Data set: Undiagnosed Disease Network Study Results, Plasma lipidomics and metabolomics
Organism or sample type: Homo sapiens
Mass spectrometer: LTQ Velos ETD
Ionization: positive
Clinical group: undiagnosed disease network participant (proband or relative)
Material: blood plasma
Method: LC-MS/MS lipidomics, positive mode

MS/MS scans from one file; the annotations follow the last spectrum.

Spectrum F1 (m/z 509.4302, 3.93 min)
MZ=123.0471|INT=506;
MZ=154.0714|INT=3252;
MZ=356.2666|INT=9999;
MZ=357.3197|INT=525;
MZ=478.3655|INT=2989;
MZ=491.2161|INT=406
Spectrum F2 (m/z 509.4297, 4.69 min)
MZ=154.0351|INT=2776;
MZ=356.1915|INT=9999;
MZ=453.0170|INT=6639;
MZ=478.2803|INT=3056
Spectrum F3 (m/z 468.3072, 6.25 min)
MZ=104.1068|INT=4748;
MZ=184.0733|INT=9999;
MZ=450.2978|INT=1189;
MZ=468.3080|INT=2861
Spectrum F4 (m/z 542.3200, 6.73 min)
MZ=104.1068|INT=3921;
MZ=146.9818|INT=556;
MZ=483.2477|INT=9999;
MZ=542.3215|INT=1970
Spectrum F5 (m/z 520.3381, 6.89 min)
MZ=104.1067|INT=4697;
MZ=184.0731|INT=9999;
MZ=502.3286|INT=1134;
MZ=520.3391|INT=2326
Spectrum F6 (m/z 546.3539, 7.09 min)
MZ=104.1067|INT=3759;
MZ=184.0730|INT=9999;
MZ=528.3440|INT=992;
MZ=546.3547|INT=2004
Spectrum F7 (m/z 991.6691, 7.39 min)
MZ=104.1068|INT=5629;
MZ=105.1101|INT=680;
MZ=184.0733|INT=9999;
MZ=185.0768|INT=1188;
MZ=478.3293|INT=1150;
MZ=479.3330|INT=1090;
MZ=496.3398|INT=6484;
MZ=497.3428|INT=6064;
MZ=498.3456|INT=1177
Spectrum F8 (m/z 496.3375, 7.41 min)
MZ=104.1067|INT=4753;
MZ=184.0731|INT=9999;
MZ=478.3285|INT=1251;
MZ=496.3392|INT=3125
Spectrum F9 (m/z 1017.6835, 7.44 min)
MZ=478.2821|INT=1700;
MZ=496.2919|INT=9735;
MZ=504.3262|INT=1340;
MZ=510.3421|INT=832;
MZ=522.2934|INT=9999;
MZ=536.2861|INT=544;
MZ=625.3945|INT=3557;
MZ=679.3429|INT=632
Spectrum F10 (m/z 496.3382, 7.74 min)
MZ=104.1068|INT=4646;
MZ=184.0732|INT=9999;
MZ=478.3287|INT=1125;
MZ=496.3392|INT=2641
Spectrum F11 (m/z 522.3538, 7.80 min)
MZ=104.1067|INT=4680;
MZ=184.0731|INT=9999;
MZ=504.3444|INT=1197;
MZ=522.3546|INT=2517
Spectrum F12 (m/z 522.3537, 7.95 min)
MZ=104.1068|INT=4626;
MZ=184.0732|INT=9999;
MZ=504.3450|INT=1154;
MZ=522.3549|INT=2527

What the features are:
F1 (509.4302): No confident match or formula.
F2 (509.4297): No annotation.
F3 (468.3072): lysophosphatidylcholine; LPC 14:0; C22H46NO7P; [M+H]+.
Peak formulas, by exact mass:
  468.3080 = C22H47NO7P+ precursor
  450.2978 = C22H45NO6P+ (H2O lost)
  184.0733 = C5H15NO4P+
  104.1068 = C5H14NO+
F4 (542.3200): Ion C26H50NNaO7P+, likely [M+Na]+ of C26H50NO7P; structure open. Likely class: Glycerophospholipids.
Peak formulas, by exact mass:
  542.3215 = C26H50NNaO7P+ precursor
  483.2477 = C23H41NaO7P+ (C3H9N lost)
  146.9818 = C2H5NaO4P+
  104.1068 = C5H14NO+
F5 (520.3381): [M+H]+ of LPC 18:2, C26H50NO7P (rule-based lipid annotation).
Peak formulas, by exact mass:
  520.3391 = C26H51NO7P+ precursor
  502.3286 = C26H49NO6P+ (H2O lost)
  184.0731 = C5H15NO4P+
  104.1067 = C5H14NO+
F6 (546.3539): [M+H]+ of LPC 20:3, C28H52NO7P (rule-based lipid annotation).
Peak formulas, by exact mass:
  546.3547 = C28H53NO7P+ precursor
  528.3440 = C28H51NO6P+ (H2O lost)
  184.0730 = C5H15NO4P+
  104.1067 = C5H14NO+
F7 (991.6691): Ion formula C48H101N2O14P2+; adduct and structure open. Likely class: Glycerophospholipids.
Peak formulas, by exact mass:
  184.0733 = C5H15NO4P+
  104.1068 = C5H14NO+
F8 (496.3375): [M+H]+ of LPC 16:0, C24H50NO7P (rule-based lipid annotation).
Peak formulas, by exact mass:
  496.3392 = C24H51NO7P+ precursor
  478.3285 = C24H49NO6P+ (H2O lost)
  184.0731 = C5H15NO4P+
  104.1067 = C5H14NO+
F9 (1017.6835): Not annotated.
F10 (496.3382): Level 3: LPC 16:0 | C24H50NO7P | [M+H]+.
Peak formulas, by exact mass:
  496.3392 = C24H51NO7P+ precursor
  478.3287 = C24H49NO6P+ (H2O lost)
  184.0732 = C5H15NO4P+
  104.1068 = C5H14NO+
F11 (522.3538): LPC 18:1, C26H52NO7P, [M+H]+; lysophosphatidylcholine by its class-specific fragments.
Peak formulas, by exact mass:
  522.3546 = C26H53NO7P+ precursor
  504.3444 = C26H51NO6P+ (H2O lost)
  184.0731 = C5H15NO4P+
  104.1067 = C5H14NO+
F12 (522.3537): Lipid: LPC 18:1 (C26H52NO7P, [M+H]+). The chain is known only by its carbons and double bonds.
Peak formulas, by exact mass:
  522.3549 = C26H53NO7P+ precursor
  504.3450 = C26H51NO6P+ (H2O lost)
  184.0732 = C5H15NO4P+
  104.1068 = C5H14NO+
